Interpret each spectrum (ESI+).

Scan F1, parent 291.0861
Main peaks (>25%) at m/z 123.0439 [C7H7O2+ (loss of C8H8O4)] 139.0389 [C7H7O3+ (loss of C8H8O3)].
Other peaks (<25%) at m/z 92.0282 119.0494 [C8H7O+ (loss of C7H8O5)] 143.0491 [C10H7O+ (loss of C5H8O5)] 147.0440 [C9H7O2+ (loss of C6H8O4)] 151.0394 [C8H7O3+ (loss of C7H8O3)] 161.0597 [C10H9O2+ (loss of C5H6O4)] 163.0391 [C9H7O3+ (loss of C6H8O3)] 165.0546 [C9H9O3+ (loss of C6H6O3)] 179.0701 [C10H11O3+ (loss of C5H4O3)] 207.0650 [C11H11O4+ (loss of C4H4O2)] 291.0853 [C15H15O6+ precursor].
Identity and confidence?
epicatechin, C15H14O6, [M+H]+, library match (level 2). SMILES Oc1cc(O)c2c(c1)OC(c1ccc(O)c(O)c1)C(O)C2 Ambiguous: 3`,4,4`,5,7-Pentahydroxyflavan (Oc1cc(O)c2c(c1)OC(c1ccc(O)c(O)c1)CC2O) fits too. Belongs to Phenylpropanoids and polyketides > Flavonoids.

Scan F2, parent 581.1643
Main peaks (>25%) at m/z 123.0438 [C7H7O2+] 139.0388 [C7H7O3+] 291.0857 [C15H15O6+].
Other peaks (<25%) at m/z 147.0439 [C9H7O2+] 151.0391 [C8H7O3+] 161.0594 163.0384 165.0544 [C9H9O3+] 179.0701 207.0651 [C11H11O4+].
Annotation?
The ion is C30H29O12+. Likely class: Flavonoids. Estimated probability 1.00.

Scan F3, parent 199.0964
Main peaks (>25%) at m/z 135.0804 [C9H11O+ (loss of CH2O2 + H2O)].
Other peaks (<25%) at m/z 79.0219 85.0288 [C4H5O2+ (loss of C6H10O2)] 93.0701 [C7H9+ (loss of C3H6O4)] 107.0855 [C8H11+ (loss of C2H4O4)] 111.0807 [C7H11O+ (loss of C3H4O3)] 116.0051 117.0035 118.0016 153.0907 [C9H13O2+ (loss of CH2O2)] 163.0753 [C10H11O2+ (loss of 2 H2O)] 171.1016 [C9H15O3+ (loss of CO)].
Which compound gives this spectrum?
The ion is C10H15O4+. May be an in-source fragment. Estimated probability 0.97.

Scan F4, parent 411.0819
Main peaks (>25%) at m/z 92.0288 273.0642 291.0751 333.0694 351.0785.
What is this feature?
Unknown.

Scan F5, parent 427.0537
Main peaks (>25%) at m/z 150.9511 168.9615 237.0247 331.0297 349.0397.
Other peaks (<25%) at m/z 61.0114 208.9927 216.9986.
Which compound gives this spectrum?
Not annotated.

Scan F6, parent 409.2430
Main peaks (>25%) at m/z 109.1014 [C8H13+] 135.1169 [C10H15+] 175.1480 [C13H19+] 193.1586 [C13H21O+] 211.1691 [C13H23O2+ (loss of C6H14O7)] 229.1797 [C13H25O3+ (loss of C6H12O6)].
Other peaks (<25%) at m/z 92.0302 99.0806 [C6H11O+] 119.0858 [C9H11+] 133.1013 [C10H13+] 137.0963 [C9H13O+] 247.1905 [C13H27O4+ (loss of C6H10O5)].
Best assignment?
C19H37O9+; most likely C19H36O9 as [M+H]+. No structure assigned. Estimated probability 0.91.

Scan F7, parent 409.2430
Main peaks (>25%) at m/z 109.1014 [C8H13+] 133.1013 [C10H13+] 135.1164 [C10H15+] 175.1480 [C13H19+] 193.1585 [C13H21O+] 211.1692 [C13H23O2+ (loss of C6H14O7)] 229.1799 [C13H25O3+ (loss of C6H12O6)].
Other peaks (<25%) at m/z 99.0806 [C6H11O+] 121.1011 [C9H13+] 123.1168 [C9H15+] 137.0961 [C9H13O+].
What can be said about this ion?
C19H37O9+; most likely C19H36O9 as [M+H]+. No structure assigned. Estimated probability 0.91.

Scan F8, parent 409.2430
Main peaks (>25%) at m/z 109.1014 [C8H13+] 175.1484 [C13H19+] 193.1589 [C13H21O+] 211.1697 [C13H23O2+ (loss of C6H14O7)] 229.1806 [C13H25O3+ (loss of C6H12O6)].
Other peaks (<25%) at m/z 99.0807 [C6H11O+] 119.0854 [C9H11+] 133.1013 [C10H13+] 135.1179 165.1641 [C12H21+].
Annotation?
C19H37O9+; most likely C19H36O9 as [M+H]+. No structure assigned. Estimated probability 0.91.

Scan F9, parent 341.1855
Main peaks (>25%) at m/z 341.1856 [C20H25N2O3+ precursor].
Other peaks (<25%) at m/z 82.0655 [C5H8N+] 108.0809 [C7H10N+] 110.0962 [C7H12N+] 136.1119 [C9H14N+] 160.0756 [C10H10NO+ (loss of C10H15NO2)] 166.1225 [C10H16NO+ (loss of C10H9NO2)] 173.0830 [C11H11NO+•] 186.0911 [C12H12NO+ (loss of C8H13NO2)] 188.0699 [C11H10NO2+ (loss of C9H15NO)] 198.0905 [C13H12NO+ (loss of C7H13NO2)] 200.0710 [C12H10NO2+ (loss of C8H15NO)] 202.0858 [C12H12NO2+ (loss of C8H13NO)] 214.0861 [C13H12NO2+ (loss of C7H13NO)] 313.1908 [C19H25N2O2+ (loss of CO)] 323.1763 [C20H23N2O2+ (loss of H2O)].
What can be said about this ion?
C20H25N2O3+; most likely C20H24N2O3 as [M+H]+. No structure assigned. Likely class: Quinolines and derivatives. Estimated probability 0.96.
Possible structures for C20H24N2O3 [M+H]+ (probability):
3-hydroxyquinidine, C=CC1(O)CN2CCC1CC2C(O)c1ccnc2ccc(OC)cc12, p=0.13
C=CC1CN2CCC1CC2C(O)C1=c2cc(OC)ccc2=NC(=O)C1, p=0.07
Quinine N-Oxide, C=CC1C[N+]2([O-])CCC1CC2C(O)c1ccnc2ccc(OC)cc12, p=0.04
other, p=0.76

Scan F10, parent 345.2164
Main peaks (>25%) at m/z 345.2170 [C20H29N2O3+ precursor].
Other peaks (<25%) at m/z 56.0501 67.0548 82.0655 [C5H8N+] 83.0857 [C6H11+] 84.0810 95.0856 [C7H11+] 109.1011 [C8H13+] 110.0963 [C7H12N+] 138.1277 [C9H16N+] 176.0704 190.0862 [C11H12NO2+ (loss of C9H17NO)] 300.1835 327.2061 [C20H27N2O2+ (loss of H2O)].
Which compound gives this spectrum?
Ion C20H29N2O3+; neutral C20H28N2O3, RDBE 8; structure open.

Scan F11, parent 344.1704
Main peaks (>25%) at m/z 147.0805 [C10H11O+ (loss of C6H15NO6)] 165.0910 [C10H13O2+ (loss of C6H13NO5)].
Other peaks (<25%) at m/z 79.0216 85.0288 [C4H5O2+] 92.0246 92.0304.
What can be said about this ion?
The ion is C16H26NO7+. Estimated probability 0.98.

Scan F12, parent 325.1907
Main peaks (>25%) at m/z 325.1907 [C20H25N2O2+ precursor].
Other peaks (<25%) at m/z 67.0547 79.0546 [C6H7+] 81.0703 [C6H9+] 82.0652 110.0964 [C7H12N+] 122.0959 134.0965 [C9H12N+ (loss of C11H13NO2)] 160.0757 [C10H10NO+ (loss of C10H15NO)] 166.1222 [C10H16NO+ (loss of C10H9NO)] 172.0756 [C11H10NO+ (loss of C9H15NO)] 173.0835 184.0757 [C12H10NO+ (loss of C8H15NO)] 186.0916 [C12H12NO+ (loss of C8H13NO)] 198.0914 [C13H12NO+ (loss of C7H13NO)] 210.0917 226.1232 251.1170 [C16H15N2O+ (loss of C4H10O)] 252.1255 253.1334 [C16H17N2O+ (loss of C4H8O)] 264.1378 [C18H18NO+ (loss of C2H7NO)] 279.1487 [C18H19N2O+ (loss of C2H6O)] 307.1800 [C20H23N2O+ (loss of H2O)].
Best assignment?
Putatively Quinidine (C20H24N2O2, [M+H]+): C=CC1CN2CCC1CC2C(O)c1ccnc2ccc(OC)cc12. (Alkaloids and derivatives > Cinchona alkaloids). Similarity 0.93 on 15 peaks.

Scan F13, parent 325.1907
Main peaks (>25%) at m/z 325.1906 [C20H25N2O2+ precursor].
Other peaks (<25%) at m/z 67.0547 79.0546 [C6H7+] 81.0702 [C6H9+] 110.0962 [C7H12N+] 134.0963 [C9H12N+ (loss of C11H13NO2)] 160.0759 [C10H10NO+ (loss of C10H15NO)] 166.1229 [C10H16NO+ (loss of C10H9NO)] 172.0752 [C11H10NO+ (loss of C9H15NO)] 184.0755 [C12H10NO+ (loss of C8H15NO)] 186.0912 [C12H12NO+ (loss of C8H13NO)] 198.0916 [C13H12NO+ (loss of C7H13NO)] 253.1337 [C16H17N2O+ (loss of C4H8O)] 264.1369 279.1485 [C18H19N2O+ (loss of C2H6O)] 307.1794.
Annotation?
Putatively Quinidine (C20H24N2O2, [M+H]+): C=CC1CN2CCC1CC2C(O)c1ccnc2ccc(OC)cc12. Belongs to Cinchona alkaloids. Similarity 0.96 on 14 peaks.

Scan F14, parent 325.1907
Main peaks (>25%) at m/z 325.1908 [C20H25N2O2+ precursor].
Other peaks (<25%) at m/z 67.0547 79.0547 [C6H7+] 81.0703 [C6H9+] 92.0280 110.0965 [C7H12N+] 134.0962 [C9H12N+ (loss of C11H13NO2)] 160.0757 [C10H10NO+ (loss of C10H15NO)] 172.0757 [C11H10NO+ (loss of C9H15NO)] 184.0758 [C12H10NO+ (loss of C8H15NO)] 186.0913 [C12H12NO+ (loss of C8H13NO)] 198.0912 [C13H12NO+ (loss of C7H13NO)] 226.1231 253.1337 [C16H17N2O+ (loss of C4H8O)] 264.1380 [C18H18NO+ (loss of C2H7NO)] 278.1538 279.1500 [C18H19N2O+ (loss of C2H6O)] 307.1804 [C20H23N2O+ (loss of H2O)].
Best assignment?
Putatively Quinidine (C20H24N2O2, [M+H]+): C=CC1CN2CCC1CC2C(O)c1ccnc2ccc(OC)cc12. Compound class: Alkaloids and derivatives > Cinchona alkaloids. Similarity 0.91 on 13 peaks.

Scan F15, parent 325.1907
Main peaks (>25%) at m/z 325.1907 [C20H25N2O2+ precursor].
Other peaks (<25%) at m/z 67.0548 79.0547 [C6H7+] 81.0703 [C6H9+] 92.0295 110.0966 [C7H12N+] 134.0965 [C9H12N+ (loss of C11H13NO2)] 160.0757 [C10H10NO+ (loss of C10H15NO)] 166.1223 [C10H16NO+ (loss of C10H9NO)] 172.0754 [C11H10NO+ (loss of C9H15NO)] 173.0838 174.0914 184.0756 [C12H10NO+ (loss of C8H15NO)] 186.0913 [C12H12NO+ (loss of C8H13NO)] 198.0910 [C13H12NO+ (loss of C7H13NO)] 251.1181 [C16H15N2O+ (loss of C4H10O)] 253.1333 [C16H17N2O+ (loss of C4H8O)] 264.1370 279.1482 307.1801 [C20H23N2O+ (loss of H2O)].
Annotation?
C20H24N2O2, seen as [M+H]+. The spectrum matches Quinidine, C=CC1CN2CCC1CC2C(O)c1ccnc2ccc(OC)cc12 (MSI level 2). Belongs to Alkaloids and derivatives > Cinchona alkaloids. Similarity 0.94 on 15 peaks.

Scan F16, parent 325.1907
Main peaks (>25%) at m/z 325.1907 [C20H25N2O2+ precursor].
Other peaks (<25%) at m/z 67.0548 79.0548 [C6H7+] 81.0703 [C6H9+] 92.0295 110.0965 [C7H12N+] 122.0962 134.0959 [C9H12N+ (loss of C11H13NO2)] 160.0758 [C10H10NO+ (loss of C10H15NO)] 166.1219 [C10H16NO+ (loss of C10H9NO)] 172.0759 [C11H10NO+ (loss of C9H15NO)] 173.0833 174.0914 184.0754 [C12H10NO+ (loss of C8H15NO)] 186.0916 [C12H12NO+ (loss of C8H13NO)] 198.0912 [C13H12NO+ (loss of C7H13NO)] 227.1174 251.1171 [C16H15N2O+ (loss of C4H10O)] 253.1331 [C16H17N2O+ (loss of C4H8O)] 264.1386 [C18H18NO+ (loss of C2H7NO)] 279.1495 [C18H19N2O+ (loss of C2H6O)] 307.1805 [C20H23N2O+ (loss of H2O)].
Annotation?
Putatively Quinidine (C20H24N2O2, [M+H]+): C=CC1CN2CCC1CC2C(O)c1ccnc2ccc(OC)cc12. Compound class: Cinchona alkaloids. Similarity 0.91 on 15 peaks.

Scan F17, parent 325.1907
Main peaks (>25%) at m/z 325.1906 [C20H25N2O2+ precursor].
Other peaks (<25%) at m/z 67.0548 79.0547 [C6H7+] 80.0497 81.0703 [C6H9+] 82.0655 110.0962 [C7H12N+] 134.0962 [C9H12N+ (loss of C11H13NO2)] 160.0754 [C10H10NO+ (loss of C10H15NO)] 166.1225 [C10H16NO+ (loss of C10H9NO)] 172.0754 [C11H10NO+ (loss of C9H15NO)] 173.0830 174.0911 184.0755 [C12H10NO+ (loss of C8H15NO)] 186.0915 [C12H12NO+ (loss of C8H13NO)] 198.0911 [C13H12NO+ (loss of C7H13NO)] 210.0911 251.1173 [C16H15N2O+ (loss of C4H10O)] 253.1329 [C16H17N2O+ (loss of C4H8O)] 264.1383 [C18H18NO+ (loss of C2H7NO)] 278.1540 279.1489 [C18H19N2O+ (loss of C2H6O)] 307.1801 [C20H23N2O+ (loss of H2O)].
Which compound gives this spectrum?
Putatively Quinidine (C20H24N2O2, [M+H]+): C=CC1CN2CCC1CC2C(O)c1ccnc2ccc(OC)cc12. Class: Alkaloids and derivatives / Cinchona alkaloids. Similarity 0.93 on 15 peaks.

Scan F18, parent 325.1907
Main peaks (>25%) at m/z 325.1907 [C20H25N2O2+ precursor].
Other peaks (<25%) at m/z 67.0547 79.0546 [C6H7+] 81.0702 [C6H9+] 82.0658 92.0265 110.0964 [C7H12N+] 134.0959 [C9H12N+ (loss of C11H13NO2)] 160.0757 [C10H10NO+ (loss of C10H15NO)] 166.1223 [C10H16NO+ (loss of C10H9NO)] 172.0756 [C11H10NO+ (loss of C9H15NO)] 173.0840 184.0758 [C12H10NO+ (loss of C8H15NO)] 186.0910 [C12H12NO+ (loss of C8H13NO)] 198.0912 [C13H12NO+ (loss of C7H13NO)] 251.1174 [C16H15N2O+ (loss of C4H10O)] 253.1333 [C16H17N2O+ (loss of C4H8O)] 264.1374 [C18H18NO+ (loss of C2H7NO)] 279.1496 [C18H19N2O+ (loss of C2H6O)] 307.1801 [C20H23N2O+ (loss of H2O)].
Identity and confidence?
Quinidine, C20H24N2O2, [M+H]+, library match (level 2). SMILES C=CC1CN2CCC1CC2C(O)c1ccnc2ccc(OC)cc12. Class: Alkaloids and derivatives > Cinchona alkaloids. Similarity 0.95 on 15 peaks.
